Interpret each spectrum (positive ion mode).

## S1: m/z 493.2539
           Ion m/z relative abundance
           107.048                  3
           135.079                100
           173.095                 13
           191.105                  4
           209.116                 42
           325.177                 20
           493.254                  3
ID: C30H37O6+; most likely C30H36O6 as [M+H]+. No structure assigned. Class: Benzene and substituted derivatives. (p = 0.93). Retention 674 s.
Assigned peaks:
  135.079: C9H11O+
  173.095: C12H13O+
  209.116: C12H17O3+
  325.177: C21H25O3+
  493.254: C30H37O6+ (precursor)
Structure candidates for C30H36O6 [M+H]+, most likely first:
  C=C(C)c1ccc(OCC(O)COc2ccc(C(C)(C)c3ccc(OCC(O)CO)cc3)cc2)cc1 (in silico), p=18%
  something else, p=82%

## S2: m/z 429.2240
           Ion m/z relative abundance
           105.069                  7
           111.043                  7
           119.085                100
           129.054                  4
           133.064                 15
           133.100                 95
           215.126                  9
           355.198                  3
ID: Ion formula probably C25H33O6+. This ion alone may not settle the call. (p = 0.52). Retention 706 s.
Assigned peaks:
  105.069: C8H9+
  111.043: C6H7O2+
  119.085: C9H11+
  133.064: C9H9O+
  133.100: C10H13+
  215.126: C11H19O4+

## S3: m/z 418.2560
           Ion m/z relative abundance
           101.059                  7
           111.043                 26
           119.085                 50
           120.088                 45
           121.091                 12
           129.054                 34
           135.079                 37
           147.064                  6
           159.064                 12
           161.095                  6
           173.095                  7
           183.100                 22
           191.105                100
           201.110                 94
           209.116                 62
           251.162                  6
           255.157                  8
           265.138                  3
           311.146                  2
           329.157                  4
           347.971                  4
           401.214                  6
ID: C24H36NO5+; most likely C24H32O5 as [M+NH4]+. No structure assigned. Class: Benzene and substituted derivatives. (p = 0.93). Retention 712 s.
Assigned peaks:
  101.059: C5H9O2+
  111.043: C6H7O2+
  119.085: C9H11+
  129.054: C6H9O3+
  135.079: C9H11O+
  147.064: C6H11O4+
  159.064: C7H11O4+
  161.095: C11H13O+
  173.095: C12H13O+
  183.100: C10H15O3+
  191.105: C12H15O2+
  201.110: C10H17O4+
  209.116: C12H17O3+
  251.162: C15H23O3+
  255.157: C14H23O4+
Structure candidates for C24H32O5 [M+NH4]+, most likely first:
  CC(C)OCC(O)COc1ccc(C(C)(C)c2ccc(OCC3CO3)cc2)cc1 (in silico), p=17%
  CCCOCC(O)COc1ccc(C(C)(C)c2ccc(OCC3CO3)cc2)cc1, p=15%
  something else, p=68%

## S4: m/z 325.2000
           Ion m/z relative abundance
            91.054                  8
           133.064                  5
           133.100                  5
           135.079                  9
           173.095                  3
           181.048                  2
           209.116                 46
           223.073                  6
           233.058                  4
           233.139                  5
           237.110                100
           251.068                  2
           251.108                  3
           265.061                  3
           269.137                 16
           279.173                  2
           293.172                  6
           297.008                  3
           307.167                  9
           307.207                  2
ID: Precursor ion composition C19H28NNaO2+; no structure assigned. Retention 716 s.
Assigned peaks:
  91.054: C7H7+
  133.064: C9H9O+
  133.100: C10H13+
  135.079: C9H11O+
  209.116: C13H16NNa+•
  237.110: C14H16NNaO+•
  269.137: C15H20NNaO2+•

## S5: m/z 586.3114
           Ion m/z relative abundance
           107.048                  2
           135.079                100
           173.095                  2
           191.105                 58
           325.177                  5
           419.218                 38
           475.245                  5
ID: C36H44NO6+; most likely C36H40O6 as [M+NH4]+. No structure assigned. Class: Benzene and substituted derivatives. (p = 0.99). Retention 731 s.
Assigned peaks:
  135.079: C9H11O+
  191.105: C12H15O2+
  325.177: C21H25O3+
  419.218: C27H31O4+
  475.245: C30H35O5+
Structure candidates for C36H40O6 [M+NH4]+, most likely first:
  CC(C)(c1ccc(O)cc1)c1ccc(OCC(O)COc2ccc(C(C)(C)c3ccc(OCC4CO4)cc3)cc2)cc1, p=56%
  CC1(C)c2ccc(cc2)OCC(O)COc2ccc(cc2)C(C)(C)c2ccc(cc2)OCC(O)COc2ccc1cc2, p=12%
  something else, p=32%

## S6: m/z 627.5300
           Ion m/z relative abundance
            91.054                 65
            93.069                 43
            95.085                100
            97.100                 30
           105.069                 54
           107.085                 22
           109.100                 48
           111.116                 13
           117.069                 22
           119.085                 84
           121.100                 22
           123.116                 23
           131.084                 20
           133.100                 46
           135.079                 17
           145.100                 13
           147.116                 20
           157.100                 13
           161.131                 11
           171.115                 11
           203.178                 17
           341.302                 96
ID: C41H71O4+; most likely C41H72O5 as [M+H-H2O]+. No structure assigned. Class: Glycerolipids. (p = 0.93). Retention 732 s.
Assigned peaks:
  91.054: C7H7+
  93.069: C7H9+
  95.085: C7H11+
  97.100: C7H13+
  105.069: C8H9+
  107.085: C8H11+
  109.100: C8H13+
  111.116: C8H15+
  117.069: C9H9+
  119.085: C9H11+
  121.100: C9H13+
  123.116: C9H15+
  131.084: C10H11+
  133.100: C10H13+
  135.079: C9H11O+
  145.100: C11H13+
  147.116: C11H15+
  157.100: C12H13+
  161.131: C12H17+
  171.115: C13H15+
  203.178: C15H23+
  341.302: C21H41O3+

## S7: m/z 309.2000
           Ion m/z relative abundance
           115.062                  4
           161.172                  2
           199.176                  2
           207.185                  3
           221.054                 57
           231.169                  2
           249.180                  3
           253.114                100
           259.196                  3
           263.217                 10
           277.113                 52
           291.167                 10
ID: Unknown. Retention 743 s.

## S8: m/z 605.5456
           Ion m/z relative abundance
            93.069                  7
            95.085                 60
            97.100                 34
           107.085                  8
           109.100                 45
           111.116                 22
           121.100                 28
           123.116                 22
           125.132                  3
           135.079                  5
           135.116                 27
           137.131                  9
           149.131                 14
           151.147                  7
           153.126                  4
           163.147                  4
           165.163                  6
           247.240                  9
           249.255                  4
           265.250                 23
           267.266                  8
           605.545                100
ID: C39H73O4+; most likely C39H74O5 as [M+H-H2O]+. No structure assigned. Class: Glycerolipids. (p = 0.95). Retention 744 s.
Assigned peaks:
  93.069: C7H9+
  95.085: C7H11+
  97.100: C7H13+
  107.085: C8H11+
  109.100: C8H13+
  111.116: C8H15+
  121.100: C9H13+
  123.116: C9H15+
  125.132: C9H17+
  135.079: C9H11O+
  135.116: C10H15+
  137.131: C10H17+
  149.131: C11H17+
  151.147: C11H19+
  153.126: C10H17O+
  163.147: C12H19+
  165.163: C12H21+
  247.240: C18H31+
  249.255: C18H33+
  265.250: C18H33O+
  267.266: C18H35O+
  605.545: C39H73O4+ (precursor)

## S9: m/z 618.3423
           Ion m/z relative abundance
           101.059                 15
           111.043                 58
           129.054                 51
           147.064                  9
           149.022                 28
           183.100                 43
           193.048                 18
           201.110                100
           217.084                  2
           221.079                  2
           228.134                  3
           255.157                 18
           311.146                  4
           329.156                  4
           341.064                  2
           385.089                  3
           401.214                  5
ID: [M+NH4]+ of C30H48O12: (AA-BD)3 cyclic, O=C1CCCCC(=O)OCCCCOC(=O)CCCCC(=O)OCCCCOC(=O)CCCCC(=O)OCCCCO1, or an isomer much like it. Class: Carboxylic acids and derivatives. (p = 0.91). Retention 769 s.
Assigned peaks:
  101.059: C5H9O2+
  111.043: C6H7O2+
  129.054: C6H9O3+
  147.064: C6H11O4+
  149.022: C8H5O3+
  183.100: C10H15O3+
  193.048: C10H9O4+
  201.110: C10H17O4+
  255.157: C14H23O4+
  329.156: C16H25O7+
  401.214: C20H33O8+
Structure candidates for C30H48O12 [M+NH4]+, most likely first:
  (AA-BD)3 cyclic, O=C1CCCCC(=O)OCCCCOC(=O)CCCCC(=O)OCCCCOC(=O)CCCCC(=O)OCCCCO1, p=40%
  something else, p=60%

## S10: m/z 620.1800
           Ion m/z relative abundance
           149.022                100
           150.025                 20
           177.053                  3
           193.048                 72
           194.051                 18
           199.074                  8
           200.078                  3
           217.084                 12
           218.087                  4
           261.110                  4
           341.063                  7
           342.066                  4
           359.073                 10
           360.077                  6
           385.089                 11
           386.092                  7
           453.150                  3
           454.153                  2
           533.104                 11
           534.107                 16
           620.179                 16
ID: No annotation. Retention 776 s.

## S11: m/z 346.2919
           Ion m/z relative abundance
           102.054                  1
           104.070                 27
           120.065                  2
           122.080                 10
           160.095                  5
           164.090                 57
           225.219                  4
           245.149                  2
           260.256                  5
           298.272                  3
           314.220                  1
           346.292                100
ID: Ion formula C19H40NO4+; adduct and structure open. (p = 0.94). Retention 796 s.
Assigned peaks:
  104.070: C4H10NO2+
  122.080: C4H12NO3+
  160.095: C7H14NO3+
  164.090: C6H14NO4+
  225.219: C15H29O+
  260.256: C15H34NO2+ (loss of C4H6O2)
  298.272: C18H36NO2+ (loss of CH4O2)
  346.292: C19H40NO4+ (precursor)

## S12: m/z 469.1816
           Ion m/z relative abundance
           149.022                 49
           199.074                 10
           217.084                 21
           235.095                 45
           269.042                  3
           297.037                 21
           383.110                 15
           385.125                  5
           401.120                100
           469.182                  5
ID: Ion formula probably C26H29O8+. (p = 0.76). Retention 824 s.
Assigned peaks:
  149.022: C8H5O3+
  199.074: C13H11O2+
  217.084: C13H13O3+
  235.095: C13H15O4+
  297.037: C16H9O6+
  383.110: C21H19O7+ (loss of C5H10O)
  385.125: C21H21O7+ (loss of C5H8O)
  401.120: C21H21O8+ (loss of C5H8)
  469.182: C26H29O8+ (precursor)

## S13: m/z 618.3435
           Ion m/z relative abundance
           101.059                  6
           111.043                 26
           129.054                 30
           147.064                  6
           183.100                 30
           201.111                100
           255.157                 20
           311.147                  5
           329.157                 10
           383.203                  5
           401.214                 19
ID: [M+NH4]+ of C30H48O12: (AA-BD)3 cyclic, O=C1CCCCC(=O)OCCCCOC(=O)CCCCC(=O)OCCCCOC(=O)CCCCC(=O)OCCCCO1, or an isomer much like it. Class: Carboxylic acids and derivatives. (p = 0.93). Retention 834 s.
Assigned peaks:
  101.059: C5H9O2+
  111.043: C6H7O2+
  129.054: C6H9O3+
  147.064: C6H11O4+
  183.100: C10H15O3+
  201.111: C10H17O4+
  255.157: C14H23O4+
  311.147: C16H23O6+
  329.157: C16H25O7+
  383.203: C20H31O7+
  401.214: C20H33O8+
Structure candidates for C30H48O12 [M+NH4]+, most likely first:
  (AA-BD)3 cyclic, O=C1CCCCC(=O)OCCCCOC(=O)CCCCC(=O)OCCCCOC(=O)CCCCC(=O)OCCCCO1, p=41%
  something else, p=59%

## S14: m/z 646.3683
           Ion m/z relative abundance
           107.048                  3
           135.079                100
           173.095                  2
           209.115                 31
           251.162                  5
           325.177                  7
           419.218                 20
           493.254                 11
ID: C39H52NO7+; most likely C39H48O7 as [M+NH4]+. No structure assigned. Class: Benzene and substituted derivatives. (p = 0.95). Retention 847 s.
Assigned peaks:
  135.079: C9H11O+
  209.115: C12H17O3+
  251.162: C15H23O3+
  325.177: C21H25O3+
  419.218: C27H31O4+
  493.254: C30H37O6+
Structure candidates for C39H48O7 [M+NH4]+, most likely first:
  CC(C)OCC(O)COc1ccc(C(C)(C)c2ccc(OCC(O)COc3ccc(C(C)(C)c4ccc(O)cc4)cc3)cc2)cc1 (in silico), p=14%
  CC(C)Oc1ccc(C(C)(C)c2ccc(OCC(O)COc3ccc(C(C)(C)c4ccc(OCC(O)CO)cc4)cc3)cc2)cc1 (in silico), p=4%
  something else, p=82%

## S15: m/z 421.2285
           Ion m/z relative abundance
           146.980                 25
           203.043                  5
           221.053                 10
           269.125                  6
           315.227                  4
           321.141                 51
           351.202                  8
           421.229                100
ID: C18H39NaO7P+; most likely C18H39O7P as [M+Na]+. No structure assigned. Class: Organic phosphoric acids and derivatives. (p = 0.98). Retention 853 s.
Assigned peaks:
  146.980: C2H5NaO4P+
  203.043: C6H13NaO4P+
  221.053: C6H15NaO5P+
  321.141: C12H27NaO6P+
  421.229: C18H39NaO7P+ (precursor)
Structure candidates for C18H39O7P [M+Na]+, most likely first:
  Tri(butoxyethyl)phosphate, CCCCOCCOP(=O)(OCCOCCCC)OCCOCCCC, p=17%
  something else, p=83%

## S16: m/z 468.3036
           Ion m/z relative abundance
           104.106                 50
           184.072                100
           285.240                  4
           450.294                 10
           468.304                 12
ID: lysophosphatidylcholine; LPC 14:0; C22H46NO7P; [M+H]+. Branching and the place of the chain on the backbone are not determined. Retention 858 s.
Assigned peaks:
  104.106: C5H14NO+
  184.072: C5H15NO4P+
  450.294: C22H45NO6P+ (loss of H2O)
  468.304: C22H47NO7P+ (precursor)

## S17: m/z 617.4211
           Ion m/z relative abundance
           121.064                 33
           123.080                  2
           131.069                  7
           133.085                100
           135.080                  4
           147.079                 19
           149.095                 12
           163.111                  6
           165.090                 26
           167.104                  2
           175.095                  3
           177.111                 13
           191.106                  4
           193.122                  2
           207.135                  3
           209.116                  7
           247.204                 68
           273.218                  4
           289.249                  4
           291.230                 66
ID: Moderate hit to Nonoxynol-9, CCCCCCCCCc1ccc(OCCOCCOCCOCCOCCOCCOCCOCCOCCO)cc1; C33H60O10 as [M+H]+. The formula is firmer than the structure. (Benzenoids > Phenol ethers). Retention 879 s.
Assigned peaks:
  121.064: C8H9O+
  133.085: C6H13O3+
  147.079: C10H11O+
  149.095: C10H13O+
  165.090: C10H13O2+
  177.111: C8H17O4+
  247.204: C17H27O+
  291.230: C19H31O2+

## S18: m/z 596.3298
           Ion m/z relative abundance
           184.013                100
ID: Unknown. Retention 912 s.

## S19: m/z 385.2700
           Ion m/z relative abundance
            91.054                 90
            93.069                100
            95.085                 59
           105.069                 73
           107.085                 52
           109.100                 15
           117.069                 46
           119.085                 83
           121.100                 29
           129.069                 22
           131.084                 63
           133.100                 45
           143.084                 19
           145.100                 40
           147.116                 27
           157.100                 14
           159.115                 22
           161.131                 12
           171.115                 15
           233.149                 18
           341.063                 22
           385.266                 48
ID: Ion formula C25H37O3+; adduct and structure open. (p = 1.00). Retention 919 s.
Assigned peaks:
  91.054: C7H7+
  93.069: C7H9+
  95.085: C7H11+
  105.069: C8H9+
  107.085: C8H11+
  109.100: C8H13+
  117.069: C9H9+
  119.085: C9H11+
  121.100: C9H13+
  129.069: C10H9+
  131.084: C10H11+
  133.100: C10H13+
  143.084: C11H11+
  145.100: C11H13+
  147.116: C11H15+
  157.100: C12H13+
  159.115: C12H15+
  161.131: C12H17+
  171.115: C13H15+

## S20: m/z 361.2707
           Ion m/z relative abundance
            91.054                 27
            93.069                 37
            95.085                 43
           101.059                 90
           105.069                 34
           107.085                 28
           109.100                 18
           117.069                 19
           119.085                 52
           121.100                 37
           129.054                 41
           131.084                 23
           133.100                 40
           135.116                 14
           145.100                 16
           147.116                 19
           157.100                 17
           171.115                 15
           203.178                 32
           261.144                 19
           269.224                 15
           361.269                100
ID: Ion formula C23H37O3+; adduct and structure open. (p = 1.00). Retention 947 s.
Assigned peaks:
  91.054: C7H7+
  93.069: C7H9+
  95.085: C7H11+
  101.059: C5H9O2+
  105.069: C8H9+
  107.085: C8H11+
  109.100: C8H13+
  117.069: C9H9+
  119.085: C9H11+
  121.100: C9H13+
  129.054: C6H9O3+
  131.084: C10H11+
  133.100: C10H13+
  135.116: C10H15+
  145.100: C11H13+
  147.116: C11H15+
  157.100: C12H13+
  171.115: C13H15+
  203.178: C15H23+
  269.224: C20H29+ (loss of C3H8O3)
  361.269: C23H37O3+ (precursor)

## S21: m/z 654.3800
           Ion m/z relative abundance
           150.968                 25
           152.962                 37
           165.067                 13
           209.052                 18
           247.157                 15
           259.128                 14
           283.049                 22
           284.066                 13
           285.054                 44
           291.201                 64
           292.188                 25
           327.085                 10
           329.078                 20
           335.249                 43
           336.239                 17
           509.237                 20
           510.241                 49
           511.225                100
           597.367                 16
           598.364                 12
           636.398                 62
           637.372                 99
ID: No confident match or formula. Retention 1030 s.

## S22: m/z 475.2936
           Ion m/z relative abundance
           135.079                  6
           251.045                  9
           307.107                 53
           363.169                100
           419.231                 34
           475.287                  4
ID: C28H44O4P+; most likely C28H43O4P as [M+H]+. No structure assigned. Class: Organic phosphoric acids and derivatives. (p = 0.99). Retention 1042 s.
Assigned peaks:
  135.079: C9H11O+
  251.045: C12H12O4P+
  307.107: C16H20O4P+
  363.169: C20H28O4P+
  419.231: C24H36O4P+ (loss of C4H8)
Structure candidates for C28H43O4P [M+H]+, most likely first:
  bis(2,4-ditert-butylphenyl) hydrogen phosphate, CC(C)(C)c1ccc(OP(=O)(O)Oc2ccc(C(C)(C)C)cc2C(C)(C)C)c(C(C)(C)C)c1, p=35%
  something else, p=65%

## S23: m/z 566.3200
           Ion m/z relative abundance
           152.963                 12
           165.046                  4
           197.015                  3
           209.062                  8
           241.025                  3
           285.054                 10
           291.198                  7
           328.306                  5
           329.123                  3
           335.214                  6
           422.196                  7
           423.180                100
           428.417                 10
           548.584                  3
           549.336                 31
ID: Unknown. Retention 1082 s.

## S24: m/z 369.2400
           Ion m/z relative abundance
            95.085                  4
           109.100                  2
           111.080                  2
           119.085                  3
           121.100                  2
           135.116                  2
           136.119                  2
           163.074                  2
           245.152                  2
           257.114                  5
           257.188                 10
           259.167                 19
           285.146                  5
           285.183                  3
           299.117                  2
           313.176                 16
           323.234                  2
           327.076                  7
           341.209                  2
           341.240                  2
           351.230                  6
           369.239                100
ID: Ion formula C24H33O3+; adduct and structure open. (p = 0.95). Retention 1139 s.
Assigned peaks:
  95.085: C7H11+
  109.100: C8H13+
  111.080: C7H11O+
  119.085: C9H11+
  121.100: C9H13+
  135.116: C10H15+
  163.074: C10H11O2+
  245.152: C16H21O2+
  257.114: C16H17O3+
  257.188: C18H25O+
  259.167: C17H23O2+
  285.146: C18H21O3+ (loss of C6H12)
  285.183: C19H25O2+ (loss of C5H8O)
  323.234: C23H31O+ (loss of CH2O2)
  341.209: C22H29O3+ (loss of C2H4)
  351.230: C24H31O2+ (loss of H2O)
  369.239: C24H33O3+ (precursor)

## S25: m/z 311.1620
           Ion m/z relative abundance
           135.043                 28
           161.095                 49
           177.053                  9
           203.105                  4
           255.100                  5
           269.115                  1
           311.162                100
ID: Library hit: Avobenzone; C20H22O3; [M+H]+; COc1ccc(C(=O)CC(=O)c2ccc(C(C)(C)C)cc2)cc1. Compound class: Phenylpropanoids and polyketides > Linear 1,3-diarylpropanoids. Retention 1142 s.
Assigned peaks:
  135.043: C8H7O2+ methylenedioxybenzyl or methoxybenzoyl
  161.095: C11H13O+
  177.053: C10H9O3+
  203.105: C13H15O2+
  255.100: C16H15O3+ (loss of C4H8)
  311.162: C20H23O3+ (precursor)

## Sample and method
Source: Homo sapiens
Instrument: LTQ Orbitrap Velos
Preparation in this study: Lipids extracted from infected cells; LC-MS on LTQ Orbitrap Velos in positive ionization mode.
Sample metadata: treatment: mock infection; strain: 2B4; material: cells; time: 36 h post-infection; method: lipidomics, positive ionization, LTQ Orbitrap Velos; dose: MOI 5
Project: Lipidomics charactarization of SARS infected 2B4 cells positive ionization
Tags: proteomics
